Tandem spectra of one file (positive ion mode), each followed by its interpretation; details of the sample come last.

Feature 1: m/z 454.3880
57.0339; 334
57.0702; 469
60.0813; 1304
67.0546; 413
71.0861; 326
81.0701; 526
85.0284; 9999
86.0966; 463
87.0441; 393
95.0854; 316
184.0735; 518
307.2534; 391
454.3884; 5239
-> Ion formula C27H52NO4+; adduct and structure open. Likely class: Fatty Acyls. (p = 1.00). Retention 455 s.
Annotated peaks: 57.0702 C4H9+ | 60.0813 C3H10N+ | 67.0546 C5H7+ | 81.0701 C6H9+ | 85.0284 C4H5O2+ | 86.0966 C5H12N+ | 454.3884 precursor

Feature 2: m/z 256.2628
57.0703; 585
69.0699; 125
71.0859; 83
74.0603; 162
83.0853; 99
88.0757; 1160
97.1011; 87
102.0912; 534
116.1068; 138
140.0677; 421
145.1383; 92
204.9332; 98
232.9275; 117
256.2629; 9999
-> Palmitamide, CCCCCCCCCCCCCCCC(N)=O or a close isomer (C16H33NO, [M+H]+). Likely class: Fatty Acyls. (p = 0.92). Retention 456 s.
Annotated peaks: 57.0703 C4H9+ | 69.0699 C5H9+ | 71.0859 C5H11+ | 74.0603 C3H8NO+ | 83.0853 C6H11+ | 88.0757 C4H10NO+ | 97.1011 C7H13+ | 102.0912 C5H12NO+ | 116.1068 C6H14NO+ | 256.2629 precursor
Possible structures for C16H33NO [M+H]+ (probability): Palmitamide, CCCCCCCCCCCCCCCC(N)=O, p=92% | not listed, p=8%

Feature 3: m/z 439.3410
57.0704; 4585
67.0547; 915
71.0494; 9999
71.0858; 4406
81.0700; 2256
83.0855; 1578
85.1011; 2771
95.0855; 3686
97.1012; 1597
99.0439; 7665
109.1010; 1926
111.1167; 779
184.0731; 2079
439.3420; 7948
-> Ion formula C26H47O5+; adduct and structure open. (p = 0.97). Retention 458 s.
Annotated peaks: 57.0704 C4H9+ | 67.0547 C5H7+ | 71.0494 C4H7O+ | 71.0858 C5H11+ | 81.0700 C6H9+ | 83.0855 C6H11+ | 85.1011 C6H13+ | 95.0855 C7H11+ | 97.1012 C7H13+ | 99.0439 C5H7O2+ | 109.1010 C8H13+ | 111.1167 C8H15+ | 184.0731 C9H12O4+• | 439.3420 precursor

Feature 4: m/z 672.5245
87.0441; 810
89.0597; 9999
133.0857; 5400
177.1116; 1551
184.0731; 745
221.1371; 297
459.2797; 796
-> C34H74NO11+; most likely C34H70O11 as [M+NH4]+. No structure assigned. Likely class: Organooxygen compounds. (p = 0.92). Retention 461 s.
Annotated peaks: 87.0441 C4H7O2+ | 89.0597 C4H9O2+ | 133.0857 C6H13O3+ | 177.1116 C8H17O4+ | 459.2797 C20H43O11+
Possible structures for C34H70O11 [M+NH4]+ (probability): CCCCCCCCCCCCCCOCCOCCOCCOCCOCCOCCOCCOCCOCCOCCO, p=28% | CCCCCCCCCCCCC(C)OCCOCCOCCOCCOCCOCCOCCOCCOCCOCCO (in silico), p=5% | not listed, p=67%

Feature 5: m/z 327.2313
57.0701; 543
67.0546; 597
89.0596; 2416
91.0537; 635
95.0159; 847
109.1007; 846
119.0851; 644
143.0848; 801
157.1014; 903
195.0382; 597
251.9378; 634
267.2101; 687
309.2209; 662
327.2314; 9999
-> Ion formula C22H31O2+; adduct and structure open. (p = 0.99). Retention 463 s.
Annotated peaks: 57.0701 C4H9+ | 67.0546 C5H7+ | 91.0537 C7H7+ | 109.1007 C8H13+ | 119.0851 C9H11+ | 143.0848 C11H11+ | 157.1014 C12H13+ | 267.2101 C20H27+ (loss of C2H4O2) | 309.2209 C22H29O+ (loss of H2O) | 327.2314 precursor
Possible structures (probability): C#CC1(OC(C)=O)CCC2C3CCC4CC=CCC4C3CCC21C as [M+H]+, p=19% | CC(=O)OC1C=C2C=CC3C(CCC4(C)C3CCC4(C)O)C2(C)CC1 as [M+H-H2O]+, p=6% | not listed, p=75%

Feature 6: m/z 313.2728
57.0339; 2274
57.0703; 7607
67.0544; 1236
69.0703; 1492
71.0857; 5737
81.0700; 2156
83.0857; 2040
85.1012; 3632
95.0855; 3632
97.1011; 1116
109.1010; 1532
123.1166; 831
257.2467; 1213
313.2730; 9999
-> Ion formula C19H37O3+; adduct and structure open. Likely class: Glycerolipids. (p = 1.00). Retention 464 s.
Annotated peaks: 57.0339 C3H5O+ | 57.0703 C4H9+ | 67.0544 C5H7+ | 69.0703 C5H9+ | 71.0857 C5H11+ | 81.0700 C6H9+ | 83.0857 C6H11+ | 85.1012 C6H13+ | 95.0855 C7H11+ | 97.1011 C7H13+ | 109.1010 C8H13+ | 123.1166 C9H15+ | 257.2467 C16H33O2+ (loss of C3H4O) | 313.2730 precursor

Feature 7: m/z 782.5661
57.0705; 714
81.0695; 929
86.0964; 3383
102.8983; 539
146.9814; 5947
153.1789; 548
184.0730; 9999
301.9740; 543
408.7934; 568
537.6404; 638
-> Ion formula C42H82NNaO8P+; adduct and structure open. Likely class: Glycerophospholipids. (p = 0.95). Retention 465 s.
Annotated peaks: 57.0705 C4H9+ | 81.0695 C6H9+ | 86.0964 C5H12N+ | 146.9814 C2H5NaO4P+

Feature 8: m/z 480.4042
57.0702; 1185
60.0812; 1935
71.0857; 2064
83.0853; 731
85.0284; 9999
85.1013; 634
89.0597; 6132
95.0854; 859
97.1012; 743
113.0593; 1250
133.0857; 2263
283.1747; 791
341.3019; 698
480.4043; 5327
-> Ion formula C29H54NO4+; adduct and structure open. Likely class: Fatty Acyls. (p = 1.00). Retention 466 s.
Annotated peaks: 57.0702 C4H9+ | 60.0812 C3H10N+ | 71.0857 C5H11+ | 83.0853 C6H11+ | 85.0284 C4H5O2+ | 85.1013 C6H13+ | 95.0854 C7H11+ | 97.1012 C7H13+ | 113.0593 C6H9O2+ | 480.4043 precursor

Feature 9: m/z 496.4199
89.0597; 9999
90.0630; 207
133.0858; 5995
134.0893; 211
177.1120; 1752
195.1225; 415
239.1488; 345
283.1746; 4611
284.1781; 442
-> C26H58NO7+; most likely C26H54O7 as [M+NH4]+. No structure assigned. Likely class: Organooxygen compounds. (p = 0.92). Retention 467 s.
Annotated peaks: 195.1225 C8H19O5+ | 283.1746 C12H27O7+
Possible structures for C26H54O7 [M+NH4]+ (probability): 3,6,9,12,15,18-Hexaoxadotriacontan-1-ol, CCCCCCCCCCCCCCOCCOCCOCCOCCOCCOCCO, p=30% | CCCCCCCCCCCCC(C)OCCOCCOCCOCCOCCOCCO (in silico), p=7% | not listed, p=63%

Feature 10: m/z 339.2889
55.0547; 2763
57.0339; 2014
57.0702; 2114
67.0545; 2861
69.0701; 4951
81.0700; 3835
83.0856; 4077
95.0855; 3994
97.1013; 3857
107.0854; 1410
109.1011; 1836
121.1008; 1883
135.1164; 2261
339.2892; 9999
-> C21H39O3+; most likely C21H40O4 as [M+H-H2O]+. No structure assigned. Likely class: Glycerolipids. (p = 0.98). Retention 468 s.
Annotated peaks: 55.0547 C4H7+ | 57.0339 C3H5O+ | 57.0702 C4H9+ | 67.0545 C5H7+ | 69.0701 C5H9+ | 81.0700 C6H9+ | 83.0856 C6H11+ | 95.0855 C7H11+ | 97.1013 C7H13+ | 107.0854 C8H11+ | 109.1011 C8H13+ | 121.1008 C9H13+ | 135.1164 C10H15+ | 339.2892 precursor

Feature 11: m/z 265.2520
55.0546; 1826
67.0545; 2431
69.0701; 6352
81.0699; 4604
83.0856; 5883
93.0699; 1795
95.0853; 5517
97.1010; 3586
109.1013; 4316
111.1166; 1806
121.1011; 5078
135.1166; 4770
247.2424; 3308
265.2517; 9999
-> Ion formula C18H33O+; adduct and structure open. Likely class: Fatty Acyls. (p = 1.00). Retention 468 s.
Annotated peaks: 55.0546 C4H7+ | 67.0545 C5H7+ | 69.0701 C5H9+ | 81.0699 C6H9+ | 83.0856 C6H11+ | 93.0699 C7H9+ | 95.0853 C7H11+ | 97.1010 C7H13+ | 109.1013 C8H13+ | 111.1166 C8H15+ | 121.1011 C9H13+ | 135.1166 C10H15+ | 247.2424 C18H31+ (loss of H2O) | 265.2517 precursor

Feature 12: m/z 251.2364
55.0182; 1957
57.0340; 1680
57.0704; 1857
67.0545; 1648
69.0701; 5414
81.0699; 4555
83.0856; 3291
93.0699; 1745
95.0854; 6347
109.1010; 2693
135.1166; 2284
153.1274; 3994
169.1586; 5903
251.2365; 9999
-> Ion formula C17H31O+; adduct and structure open. Likely class: Organooxygen compounds. (p = 1.00). Retention 472 s.
Annotated peaks: 55.0182 C3H3O+ | 57.0340 C3H5O+ | 57.0704 C4H9+ | 67.0545 C5H7+ | 69.0701 C5H9+ | 81.0699 C6H9+ | 83.0856 C6H11+ | 93.0699 C7H9+ | 95.0854 C7H11+ | 109.1010 C8H13+ | 135.1166 C10H15+ | 153.1274 C10H17O+ (loss of C7H14) | 169.1586 C11H21O+ (loss of C6H10) | 251.2365 precursor

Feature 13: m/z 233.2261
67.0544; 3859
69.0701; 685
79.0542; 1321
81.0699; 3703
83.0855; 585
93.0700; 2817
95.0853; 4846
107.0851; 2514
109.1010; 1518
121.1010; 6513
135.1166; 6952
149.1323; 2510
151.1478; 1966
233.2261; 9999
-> Ion formula C17H29+; adduct and structure open. (p = 1.00). Retention 473 s.
Annotated peaks: 67.0544 C5H7+ | 69.0701 C5H9+ | 79.0542 C6H7+ | 81.0699 C6H9+ | 83.0855 C6H11+ | 93.0700 C7H9+ | 95.0853 C7H11+ | 107.0851 C8H11+ | 109.1010 C8H13+ | 121.1010 C9H13+ | 135.1166 C10H15+ (loss of C7H14) | 149.1323 C11H17+ (loss of C6H12) | 151.1478 C11H19+ (loss of C6H10) | 233.2261 precursor

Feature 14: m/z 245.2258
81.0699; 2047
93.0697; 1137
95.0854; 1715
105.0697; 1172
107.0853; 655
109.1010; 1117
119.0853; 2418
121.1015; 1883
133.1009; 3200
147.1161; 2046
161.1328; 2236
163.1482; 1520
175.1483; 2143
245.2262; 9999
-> Ion formula C18H29+; adduct and structure open. (p = 1.00). Retention 475 s.
Annotated peaks: 81.0699 C6H9+ | 93.0697 C7H9+ | 95.0854 C7H11+ | 105.0697 C8H9+ | 107.0853 C8H11+ | 109.1010 C8H13+ | 119.0853 C9H11+ | 121.1015 C9H13+ | 133.1009 C10H13+ | 147.1161 C11H15+ (loss of C7H14) | 161.1328 C12H17+ (loss of C6H12) | 163.1482 C12H19+ (loss of C6H10) | 175.1483 C13H19+ (loss of C5H10) | 245.2262 precursor

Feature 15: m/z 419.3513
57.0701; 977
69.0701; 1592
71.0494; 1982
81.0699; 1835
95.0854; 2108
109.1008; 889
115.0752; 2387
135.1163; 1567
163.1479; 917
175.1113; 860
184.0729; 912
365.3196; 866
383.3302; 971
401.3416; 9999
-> Ion formula C27H47O3+; adduct and structure open. Likely class: Steroids and steroid derivatives. (p = 1.00). Retention 486 s.
Annotated peaks: 57.0701 C4H9+ | 69.0701 C5H9+ | 71.0494 C4H7O+ | 81.0699 C6H9+ | 95.0854 C7H11+ | 109.1008 C8H13+ | 115.0752 C6H11O2+ | 135.1163 C10H15+ | 163.1479 C12H19+ | 175.1113 C12H15O+ | 365.3196 C27H41+ (loss of 3 H2O) | 383.3302 C27H43O+ (loss of 2 H2O) | 401.3416 C27H45O2+ (loss of H2O)

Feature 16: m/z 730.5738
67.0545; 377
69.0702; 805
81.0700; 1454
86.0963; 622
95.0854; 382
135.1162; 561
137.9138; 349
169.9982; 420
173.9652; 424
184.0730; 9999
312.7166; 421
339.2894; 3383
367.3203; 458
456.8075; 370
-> Ion formula C41H81NO7P+; adduct and structure open. Likely class: Glycerophospholipids. (p = 0.99). Retention 493 s.
Annotated peaks: 69.0702 C5H9+ | 81.0700 C6H9+ | 86.0963 C5H12N+ | 135.1162 C10H15+ | 184.0730 C5H15NO4P+ | 339.2894 C21H39O3+ | 367.3203 C23H43O3+

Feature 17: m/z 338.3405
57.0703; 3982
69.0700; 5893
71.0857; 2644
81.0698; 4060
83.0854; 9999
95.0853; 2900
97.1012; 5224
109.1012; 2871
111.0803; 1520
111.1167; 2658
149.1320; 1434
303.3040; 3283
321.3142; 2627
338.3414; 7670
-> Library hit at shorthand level: FA 22:1 amide | C22H43NO | [M+H]+. Compound class: fatty acid amide. Retention 498 s.
Annotated peaks: 57.0703 C4H9+ | 69.0700 C5H9+ | 71.0857 C5H11+ | 81.0698 C6H9+ | 83.0854 C6H11+ | 95.0853 C7H11+ | 97.1012 C7H13+ | 109.1012 C8H13+ | 111.0803 C7H11O+ | 111.1167 C8H15+ | 149.1320 C11H17+ | 303.3040 C22H39+ (loss of H2O + NH3) | 321.3142 C22H41O+ (loss of NH3) | 338.3414 precursor

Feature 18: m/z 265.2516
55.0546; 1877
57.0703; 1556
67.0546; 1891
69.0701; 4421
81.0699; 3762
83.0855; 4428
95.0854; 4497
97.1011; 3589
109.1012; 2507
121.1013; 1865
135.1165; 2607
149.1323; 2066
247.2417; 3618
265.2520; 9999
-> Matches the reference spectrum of FA 18:1: C18H34O2, ion [M+H-H2O]+. Class: fatty acid. Retention 499 s.
Annotated peaks: 55.0546 C4H7+ | 57.0703 C4H9+ | 67.0546 C5H7+ | 69.0701 C5H9+ | 81.0699 C6H9+ | 83.0855 C6H11+ | 95.0854 C7H11+ | 97.1011 C7H13+ | 109.1012 C8H13+ | 121.1013 C9H13+ | 135.1165 C10H15+ | 149.1323 C11H17+ | 247.2417 C18H31+ (loss of H2O) | 265.2520 precursor

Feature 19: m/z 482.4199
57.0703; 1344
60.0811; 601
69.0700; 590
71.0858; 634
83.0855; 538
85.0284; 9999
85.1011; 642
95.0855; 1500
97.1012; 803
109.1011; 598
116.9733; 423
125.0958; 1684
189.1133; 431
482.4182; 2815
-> Ion formula C29H56NO4+; adduct and structure open. Likely class: Fatty Acyls. (p = 0.97). Retention 500 s.
Annotated peaks: 57.0703 C4H9+ | 60.0811 C3H10N+ | 69.0700 C5H9+ | 71.0858 C5H11+ | 83.0855 C6H11+ | 85.0284 C4H5O2+ | 85.1011 C6H13+ | 95.0855 C7H11+ | 97.1012 C7H13+ | 109.1011 C8H13+ | 125.0958 C8H13O+ | 482.4182 precursor

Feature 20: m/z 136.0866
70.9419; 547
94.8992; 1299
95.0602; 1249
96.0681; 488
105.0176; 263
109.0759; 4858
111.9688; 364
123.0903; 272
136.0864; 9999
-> Ion formula C7H10N3+; adduct and structure open. (p = 1.00). Retention 508 s.
Annotated peaks: 95.0602 C5H7N2+ (loss of C2H3N) | 109.0759 C6H9N2+ (loss of HCN) | 136.0864 precursor

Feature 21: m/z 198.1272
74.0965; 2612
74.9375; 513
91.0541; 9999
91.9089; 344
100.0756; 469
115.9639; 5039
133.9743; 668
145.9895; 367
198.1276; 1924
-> Ion formula C14H16N+; adduct and structure open. Likely class: Benzene and substituted derivatives. (p = 0.97). Retention 513 s.
Annotated peaks: 91.0541 C7H7+ | 198.1276 precursor

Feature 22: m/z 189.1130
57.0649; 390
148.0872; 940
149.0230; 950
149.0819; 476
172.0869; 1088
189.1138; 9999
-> Ion formula C10H13N4+; adduct and structure open. (p = 0.97). Retention 517 s.
Annotated peaks: 148.0872 C8H10N3+ (loss of C2H3N) | 149.0819 C7H9N4+ (loss of C3H4) | 172.0869 C10H10N3+ (loss of NH3) | 189.1138 precursor

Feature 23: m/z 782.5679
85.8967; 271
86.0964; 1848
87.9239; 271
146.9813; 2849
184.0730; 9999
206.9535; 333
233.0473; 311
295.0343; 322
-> Ion formula C42H82NNaO8P+; adduct and structure open. Likely class: Glycerophospholipids. (p = 0.95). Retention 526 s.
Annotated peaks: 86.0964 C5H12N+ | 146.9813 C2H5NaO4P+

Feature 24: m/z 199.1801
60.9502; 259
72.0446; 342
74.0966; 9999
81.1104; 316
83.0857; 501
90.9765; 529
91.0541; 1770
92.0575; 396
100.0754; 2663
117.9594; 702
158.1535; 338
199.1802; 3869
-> C11H23N2O+; most likely C11H22N2O as [M+H]+. No structure assigned. Likely class: Organic carbonic acids and derivatives. (p = 0.93). Retention 536 s.
Annotated peaks: 74.0966 C4H12N+ | 83.0857 C6H11+ | 91.0541 C7H7+ | 100.0754 C5H10NO+ (loss of C6H13N) | 199.1802 precursor
Possible structures for C11H22N2O [M+H]+ (probability): 3-cyclohexyl-1,1-diethylurea, CCN(CC)C(=O)NC1CCCCC1, p=20% | not listed, p=80%

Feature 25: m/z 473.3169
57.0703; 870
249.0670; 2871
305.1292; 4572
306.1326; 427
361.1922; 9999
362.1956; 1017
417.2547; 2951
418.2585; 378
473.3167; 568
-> C29H46O3P+; most likely C29H45O3P as [M+H]+. No structure assigned. Likely class: Benzene and substituted derivatives. (p = 0.94). Retention 544 s.
Annotated peaks: 57.0703 C4H9+ | 249.0670 C13H14O3P+ | 305.1292 C17H22O3P+ | 361.1922 C21H30O3P+ | 417.2547 C25H38O3P+ (loss of C4H8) | 473.3167 precursor
Possible structures for C29H45O3P [M+H]+ (probability): CC(C)(C)c1ccc(OP(C)(=O)Oc2ccc(C(C)(C)C)cc2C(C)(C)C)c(C(C)(C)C)c1, p=25% | bis(2,4-ditert-butylphenyl) methyl phosphite, COP(Oc1ccc(C(C)(C)C)cc1C(C)(C)C)Oc1ccc(C(C)(C)C)cc1C(C)(C)C, p=14% | Cc1cc(C(C)(C)C)c(OP(O)Oc2ccc(C(C)(C)C)cc2C(C)(C)C)c(C(C)(C)C)c1, p=11% | not listed, p=50%

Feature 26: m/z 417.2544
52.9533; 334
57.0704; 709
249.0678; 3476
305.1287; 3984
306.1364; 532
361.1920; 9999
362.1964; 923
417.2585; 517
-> C25H38O3P+; most likely C25H37O3P as [M+H]+. No structure assigned. Likely class: Benzene and substituted derivatives. (p = 0.91). Retention 544 s.
Annotated peaks: 57.0704 C4H9+ | 249.0678 C13H14O3P+ | 305.1287 C17H22O3P+ | 361.1920 C21H30O3P+ (loss of C4H8) | 417.2585 precursor
Possible structures for C25H37O3P [M+H]+ (probability): CC(C)(C)c1ccc(OP(C)(=O)Oc2ccc(C(C)(C)C)cc2C(C)(C)C)cc1 (in silico), p=8% | Cc1ccc(OP(O)Oc2ccc(C(C)(C)C)cc2C(C)(C)C)c(C(C)(C)C)c1, p=5% | Cc1cc(C(C)(C)C)ccc1OP(O)Oc1ccc(C(C)(C)C)cc1C(C)(C)C, p=4% | not listed, p=83%

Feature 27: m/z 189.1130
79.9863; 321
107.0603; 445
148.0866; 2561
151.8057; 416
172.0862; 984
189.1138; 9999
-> Ion formula C10H13N4+; adduct and structure open. (p = 0.99). Retention 547 s.
Annotated peaks: 107.0603 C6H7N2+ (loss of C4H6N2) | 148.0866 C8H10N3+ (loss of C2H3N) | 172.0862 C10H10N3+ (loss of NH3) | 189.1138 precursor

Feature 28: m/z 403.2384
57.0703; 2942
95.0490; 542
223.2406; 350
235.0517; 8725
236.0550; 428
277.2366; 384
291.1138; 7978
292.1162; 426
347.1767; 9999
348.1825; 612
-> C24H36O3P+; most likely C24H35O3P as [M+H]+. No structure assigned. Likely class: Benzene and substituted derivatives. (p = 0.97). Retention 548 s.
Annotated peaks: 57.0703 C4H9+ | 235.0517 C12H12O3P+ | 291.1138 C16H20O3P+ | 347.1767 C20H28O3P+ (loss of C4H8)
Possible structures for C24H35O3P [M+H]+ (probability): CC(C)(C)c1ccc(OP(O)Oc2ccc(C(C)(C)C)cc2C(C)(C)C)cc1, p=12% | CC(C)(C)c1ccc(OP(O)Oc2ccccc2C(C)(C)C)c(C(C)(C)C)c1, p=9% | CCCCOP(Oc1ccc(C(C)(C)C)cc1)Oc1ccc(C(C)(C)C)cc1 (in silico), p=4% | not listed, p=75%

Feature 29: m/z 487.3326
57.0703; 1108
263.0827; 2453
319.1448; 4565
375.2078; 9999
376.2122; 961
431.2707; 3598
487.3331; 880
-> C30H48O3P+; most likely C30H47O3P as [M+H]+. No structure assigned. Likely class: Benzene and substituted derivatives. (p = 0.98). Retention 555 s.
Annotated peaks: 57.0703 C4H9+ | 263.0827 C14H16O3P+ | 319.1448 C18H24O3P+ | 375.2078 C22H32O3P+ | 431.2707 C26H40O3P+ (loss of C4H8) | 487.3331 precursor
Possible structures for C30H47O3P [M+H]+ (probability): CCP(=O)(Oc1ccc(C(C)(C)C)cc1C(C)(C)C)Oc1ccc(C(C)(C)C)cc1C(C)(C)C (in silico), p=8% | bis(2,4-ditert-butyl-6-methylphenyl) hydrogen phosphite, Cc1cc(C(C)(C)C)cc(C(C)(C)C)c1OP(O)Oc1c(C)cc(C(C)(C)C)cc1C(C)(C)C, p=6% | bis(2,4-ditert-butylphenyl) ethyl phosphite, CCOP(Oc1ccc(C(C)(C)C)cc1C(C)(C)C)Oc1ccc(C(C)(C)C)cc1C(C)(C)C, p=4% | bis(2,6-ditert-butyl-4-methylphenyl) hydrogen phosphite, Cc1cc(C(C)(C)C)c(OP(O)Oc2c(C(C)(C)C)cc(C)cc2C(C)(C)C)c(C(C)(C)C)c1, p=4% | not listed, p=78%

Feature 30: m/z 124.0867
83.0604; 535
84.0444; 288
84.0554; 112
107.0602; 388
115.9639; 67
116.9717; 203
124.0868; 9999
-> Ion formula C6H10N3+; adduct and structure open. Likely class: Diazines. (p = 1.00). Retention 564 s.
Annotated peaks: 83.0604 C4H7N2+ (loss of C2H3N) | 84.0554 C3H6N3+ (loss of C3H4) | 107.0602 C6H7N2+ (loss of NH3) | 124.0868 precursor

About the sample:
Source: Mus musculus
Acquired on: Q Exactive
Preparation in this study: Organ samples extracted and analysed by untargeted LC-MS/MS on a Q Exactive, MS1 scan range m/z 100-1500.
Sex: female
Material: heart
Project: ABX 3D Mouse Plates 22-28
